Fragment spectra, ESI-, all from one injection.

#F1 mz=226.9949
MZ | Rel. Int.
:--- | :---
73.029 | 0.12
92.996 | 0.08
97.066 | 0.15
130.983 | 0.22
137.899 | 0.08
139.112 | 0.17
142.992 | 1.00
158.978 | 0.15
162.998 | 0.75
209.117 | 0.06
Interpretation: The ion is C5H2F7O2-. Confidence 0.99. It comes off at 698 s. Energy setting: 20.
Fragment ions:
- m/z 162.998 C4HF6-
- m/z 142.992 C4F5-
- m/z 92.996 C3F3-

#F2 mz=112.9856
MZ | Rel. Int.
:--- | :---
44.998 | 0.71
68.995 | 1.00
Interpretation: The ion is C2F3O2-. Class: Carboxylic acids and derivatives. Possibly formed in the source. Confidence 0.98. It comes off at 699 s. Energy setting: 20.
Fragment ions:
- m/z 68.995 CF3-

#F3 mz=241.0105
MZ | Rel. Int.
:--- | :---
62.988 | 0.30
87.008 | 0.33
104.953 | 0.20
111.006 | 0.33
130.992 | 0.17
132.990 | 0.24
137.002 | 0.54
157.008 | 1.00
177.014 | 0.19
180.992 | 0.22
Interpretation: The ion is C6H4F7O2-. Confidence 0.99. It comes off at 700 s. Energy setting: 20.
Fragment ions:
- m/z 177.014 C5H3F6-
- m/z 157.008 C5H2F5-
- m/z 137.002 C5HF4-
- m/z 111.006 C3H2F3O-
- m/z 62.988 CFO2-

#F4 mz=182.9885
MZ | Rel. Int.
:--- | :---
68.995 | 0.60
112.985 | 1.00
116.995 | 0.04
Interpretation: The ion is C3HF6O2-. Class: Organooxygen compounds. Confidence 0.92. It comes off at 701 s. Energy setting: 20.
Fragment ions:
- m/z 112.985 C2F3O2-
- m/z 68.995 CF3-

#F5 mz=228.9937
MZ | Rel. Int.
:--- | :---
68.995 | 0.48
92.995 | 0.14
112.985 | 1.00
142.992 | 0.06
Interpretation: The ion is C4H3F6O4-. Class: Organooxygen compounds. Confidence 0.99. It comes off at 702 s. Energy setting: 35.
Fragment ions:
- m/z 142.992 C4F5-
- m/z 112.985 C2F3O2-
- m/z 92.995 C3F3-
- m/z 68.995 CF3-

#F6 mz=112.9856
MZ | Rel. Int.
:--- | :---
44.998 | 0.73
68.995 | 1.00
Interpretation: The ion is C2F3O2-. Class: Carboxylic acids and derivatives. Possibly formed in the source. Confidence 0.98. It comes off at 704 s. Energy setting: 20.
Fragment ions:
- m/z 68.995 CF3-

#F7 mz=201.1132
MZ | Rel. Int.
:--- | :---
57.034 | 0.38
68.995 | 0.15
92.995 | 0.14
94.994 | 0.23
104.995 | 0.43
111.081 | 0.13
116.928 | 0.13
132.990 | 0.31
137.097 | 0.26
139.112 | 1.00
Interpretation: C10H17O4-; most likely C10H18O4 as [M-H]-. No structure assigned. Class: Fatty Acyls. Confidence 0.96. It comes off at 705 s. Energy setting: 35.
Fragment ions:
- m/z 139.112 C9H15O-
- m/z 137.097 C9H13O-
- m/z 111.081 C7H11O-
- m/z 57.034 C3H5O-

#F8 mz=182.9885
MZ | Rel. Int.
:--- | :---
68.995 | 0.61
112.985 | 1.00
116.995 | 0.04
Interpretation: The ion is C3HF6O2-. Class: Organooxygen compounds. Confidence 0.92. It comes off at 705 s. Energy setting: 20.
Fragment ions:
- m/z 112.985 C2F3O2-
- m/z 68.995 CF3-

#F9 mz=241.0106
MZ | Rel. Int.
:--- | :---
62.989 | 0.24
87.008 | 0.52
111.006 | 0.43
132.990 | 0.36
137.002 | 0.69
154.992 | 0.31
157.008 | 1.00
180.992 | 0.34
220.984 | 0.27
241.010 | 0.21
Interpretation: The ion is C6H4F7O2-. Confidence 0.99. It comes off at 706 s. Energy setting: 20.
Fragment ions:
- m/z 241.010 C6H4F7O2- (precursor)
- m/z 157.008 C5H2F5-
- m/z 137.002 C5HF4-
- m/z 111.006 C3H2F3O-
- m/z 62.989 CFO2-

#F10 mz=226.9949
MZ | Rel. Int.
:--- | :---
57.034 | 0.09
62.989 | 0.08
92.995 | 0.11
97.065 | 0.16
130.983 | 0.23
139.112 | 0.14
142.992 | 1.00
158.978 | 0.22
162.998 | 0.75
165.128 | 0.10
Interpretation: The ion is C5H2F7O2-. Confidence 0.99. It comes off at 707 s. Energy setting: 20.
Fragment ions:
- m/z 162.998 C4HF6-
- m/z 142.992 C4F5-
- m/z 92.995 C3F3-
- m/z 62.989 CFO2-

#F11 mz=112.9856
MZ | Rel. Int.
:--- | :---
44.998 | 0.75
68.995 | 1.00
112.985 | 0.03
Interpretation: The ion is C2F3O2-. Class: Carboxylic acids and derivatives. Possibly formed in the source. Confidence 0.98. It comes off at 708 s. Energy setting: 20.
Fragment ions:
- m/z 112.985 C2F3O2- (precursor)
- m/z 68.995 CF3-

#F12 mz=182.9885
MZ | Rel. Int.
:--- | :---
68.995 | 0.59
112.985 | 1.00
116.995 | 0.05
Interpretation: The ion is C3HF6O2-. Class: Organooxygen compounds. Confidence 0.92. It comes off at 710 s. Energy setting: 20.
Fragment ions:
- m/z 112.985 C2F3O2-
- m/z 68.995 CF3-

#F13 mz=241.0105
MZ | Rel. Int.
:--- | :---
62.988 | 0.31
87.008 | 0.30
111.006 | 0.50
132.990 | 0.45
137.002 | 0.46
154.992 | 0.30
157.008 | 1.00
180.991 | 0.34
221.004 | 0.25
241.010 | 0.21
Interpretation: The ion is C6H4F7O2-. Confidence 0.99. It comes off at 710 s. Energy setting: 20.
Fragment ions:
- m/z 241.010 C6H4F7O2- (precursor)
- m/z 221.004 C6H3F6O2-
- m/z 157.008 C5H2F5-
- m/z 137.002 C5HF4-
- m/z 111.006 C3H2F3O-
- m/z 62.988 CFO2-

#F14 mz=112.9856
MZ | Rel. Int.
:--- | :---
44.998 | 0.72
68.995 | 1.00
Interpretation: The ion is C2F3O2-. Class: Carboxylic acids and derivatives. Possibly formed in the source. Confidence 0.98. It comes off at 713 s. Energy setting: 20.
Fragment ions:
- m/z 68.995 CF3-

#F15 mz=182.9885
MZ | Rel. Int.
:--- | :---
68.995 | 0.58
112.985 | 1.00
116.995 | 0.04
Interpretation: The ion is C3HF6O2-. Confidence 0.92. It comes off at 715 s. Energy setting: 20.
Fragment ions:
- m/z 112.985 C2F3O2-
- m/z 68.995 CF3-

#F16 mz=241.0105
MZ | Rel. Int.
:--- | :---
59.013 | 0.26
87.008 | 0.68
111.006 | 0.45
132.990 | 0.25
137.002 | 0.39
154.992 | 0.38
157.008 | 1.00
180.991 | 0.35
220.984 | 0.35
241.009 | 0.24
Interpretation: The ion is C6H4F7O2-. Confidence 0.99. It comes off at 716 s. Energy setting: 20.
Fragment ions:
- m/z 241.009 C6H4F7O2- (precursor)
- m/z 157.008 C5H2F5-
- m/z 137.002 C5HF4-
- m/z 111.006 C3H2F3O-
- m/z 59.013 C2H3O2-

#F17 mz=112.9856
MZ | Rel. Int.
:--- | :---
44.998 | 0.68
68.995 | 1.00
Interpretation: The ion is C2F3O2-. Class: Carboxylic acids and derivatives. Possibly formed in the source. Confidence 0.98. It comes off at 718 s. Energy setting: 20.
Fragment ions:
- m/z 68.995 CF3-

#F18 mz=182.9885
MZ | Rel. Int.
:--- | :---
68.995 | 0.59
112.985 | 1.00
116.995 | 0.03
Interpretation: The ion is C3HF6O2-. Confidence 0.97. It comes off at 720 s. Energy setting: 20.
Fragment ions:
- m/z 112.985 C2F3O2-
- m/z 68.995 CF3-

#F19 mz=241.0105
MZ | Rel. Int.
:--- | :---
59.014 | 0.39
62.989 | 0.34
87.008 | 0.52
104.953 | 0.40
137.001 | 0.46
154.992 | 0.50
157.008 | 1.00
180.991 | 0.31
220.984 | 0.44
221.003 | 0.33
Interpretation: The ion is C6H4F7O2-. Confidence 0.99. It comes off at 720 s. Energy setting: 20.
Fragment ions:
- m/z 221.003 C6H3F6O2-
- m/z 157.008 C5H2F5-
- m/z 154.992 C5F5-
- m/z 137.001 C5HF4-
- m/z 62.989 CFO2-
- m/z 59.014 C2H3O2-

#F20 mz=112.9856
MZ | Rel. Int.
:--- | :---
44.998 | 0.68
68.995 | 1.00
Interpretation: The ion is C2F3O2-. Class: Carboxylic acids and derivatives. Possibly formed in the source. Confidence 0.98. It comes off at 722 s. Energy setting: 20.
Fragment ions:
- m/z 68.995 CF3-

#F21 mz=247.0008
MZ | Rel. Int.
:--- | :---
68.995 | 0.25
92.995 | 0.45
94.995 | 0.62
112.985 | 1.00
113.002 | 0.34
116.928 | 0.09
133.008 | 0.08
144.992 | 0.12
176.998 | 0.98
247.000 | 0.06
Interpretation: No confident match or formula. It comes off at 723 s. Energy setting: 20.

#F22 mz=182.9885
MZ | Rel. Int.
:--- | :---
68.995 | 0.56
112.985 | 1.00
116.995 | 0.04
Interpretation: The ion is C3HF6O2-. Confidence 0.92. It comes off at 724 s. Energy setting: 20.
Fragment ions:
- m/z 112.985 C2F3O2-
- m/z 68.995 CF3-

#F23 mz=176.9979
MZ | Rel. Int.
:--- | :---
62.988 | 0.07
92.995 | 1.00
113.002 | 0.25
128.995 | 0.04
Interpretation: The ion is C4H2F5O2-. Confidence 0.99. It comes off at 724 s. Energy setting: 20.
Fragment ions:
- m/z 113.002 C3HF4-
- m/z 92.995 C3F3-
- m/z 62.988 CFO2-

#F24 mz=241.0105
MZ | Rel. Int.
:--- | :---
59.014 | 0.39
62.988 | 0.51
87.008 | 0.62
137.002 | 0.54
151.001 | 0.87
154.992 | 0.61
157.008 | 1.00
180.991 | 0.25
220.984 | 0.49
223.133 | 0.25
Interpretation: The ion is C6H4F7O2-. Confidence 0.98. It comes off at 725 s. Energy setting: 20.
Fragment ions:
- m/z 157.008 C5H2F5-
- m/z 154.992 C5F5-
- m/z 137.002 C5HF4-
- m/z 62.988 CFO2-
- m/z 59.014 C2H3O2-

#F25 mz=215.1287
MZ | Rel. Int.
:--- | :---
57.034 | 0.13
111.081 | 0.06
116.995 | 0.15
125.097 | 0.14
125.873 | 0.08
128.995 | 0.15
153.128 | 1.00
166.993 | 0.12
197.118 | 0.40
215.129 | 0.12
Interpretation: C11H20O4, [M-H]-: Undecanedioic acid or an isomer (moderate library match). O=C(O)CCCCCCCCCC(=O)O Shorthand FA 11:1;O2. Compound class: Lipids and lipid-like molecules > Fatty Acyls. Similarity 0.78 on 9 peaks. It comes off at 725 s. Energy setting: 35.
Fragment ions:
- m/z 215.129 C11H19O4- (precursor)
- m/z 197.118 C11H17O3-
- m/z 153.128 C10H17O-
- m/z 125.097 C8H13O-
- m/z 57.034 C3H5O-

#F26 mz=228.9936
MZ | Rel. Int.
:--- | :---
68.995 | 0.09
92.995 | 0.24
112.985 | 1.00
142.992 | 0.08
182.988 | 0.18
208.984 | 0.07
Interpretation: The ion is C4H3F6O4-. Class: Organooxygen compounds. Confidence 0.99. It comes off at 727 s. Energy setting: 20.
Fragment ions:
- m/z 182.988 C3HF6O2-
- m/z 142.992 C4F5-
- m/z 112.985 C2F3O2-
- m/z 92.995 C3F3-
- m/z 68.995 CF3-

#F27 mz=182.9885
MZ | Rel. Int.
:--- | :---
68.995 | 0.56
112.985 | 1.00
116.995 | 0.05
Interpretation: The ion is C3HF6O2-. Confidence 0.92. It comes off at 729 s. Energy setting: 20.
Fragment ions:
- m/z 112.985 C2F3O2-
- m/z 68.995 CF3-

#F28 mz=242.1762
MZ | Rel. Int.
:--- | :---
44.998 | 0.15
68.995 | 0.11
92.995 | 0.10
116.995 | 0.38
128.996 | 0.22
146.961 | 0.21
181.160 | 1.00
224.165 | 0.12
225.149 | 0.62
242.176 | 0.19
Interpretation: C13H24NO3-; most likely C13H25NO3 as [M-H]-. No structure assigned. Class: Fatty Acyls. Confidence 0.99. It comes off at 730 s. Energy setting: 35.
Structure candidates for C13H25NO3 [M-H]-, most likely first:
- 13-amino-13-oxotridecanoic acid, NC(=O)CCCCCCCCCCCC(=O)O (in silico): 0.16
- not listed: 0.84
Fragment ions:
- m/z 242.176 C13H24NO3- (precursor)
- m/z 225.149 C13H21O3-
- m/z 224.165 C13H22NO2-
- m/z 181.160 C12H21O-
- m/z 44.998 CHO2-

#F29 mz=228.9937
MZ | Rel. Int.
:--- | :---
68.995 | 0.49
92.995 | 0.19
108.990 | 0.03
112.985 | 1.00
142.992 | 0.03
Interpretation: The ion is C4H3F6O4-. Class: Organooxygen compounds. Confidence 0.99. It comes off at 731 s. Energy setting: 35.
Fragment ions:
- m/z 112.985 C2F3O2-
- m/z 92.995 C3F3-
- m/z 68.995 CF3-

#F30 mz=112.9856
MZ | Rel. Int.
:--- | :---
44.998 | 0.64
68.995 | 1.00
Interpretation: The ion is C2F3O2-. Class: Carboxylic acids and derivatives. Possibly formed in the source. Confidence 0.98. It comes off at 732 s. Energy setting: 20.
Fragment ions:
- m/z 68.995 CF3-

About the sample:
Sample origin: Homo sapiens
Instrument: Thermo Orbitrap Fusion Lumos Tribrid
Preparation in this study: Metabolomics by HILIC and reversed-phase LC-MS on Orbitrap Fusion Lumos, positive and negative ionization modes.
Sample metadata: health: leukemia, short-term responder to CD19 CAR T therapy; method: reversed-phase negative mode; material: CAR-T cells; treatment: untreated control; outcome: Short term responders
Data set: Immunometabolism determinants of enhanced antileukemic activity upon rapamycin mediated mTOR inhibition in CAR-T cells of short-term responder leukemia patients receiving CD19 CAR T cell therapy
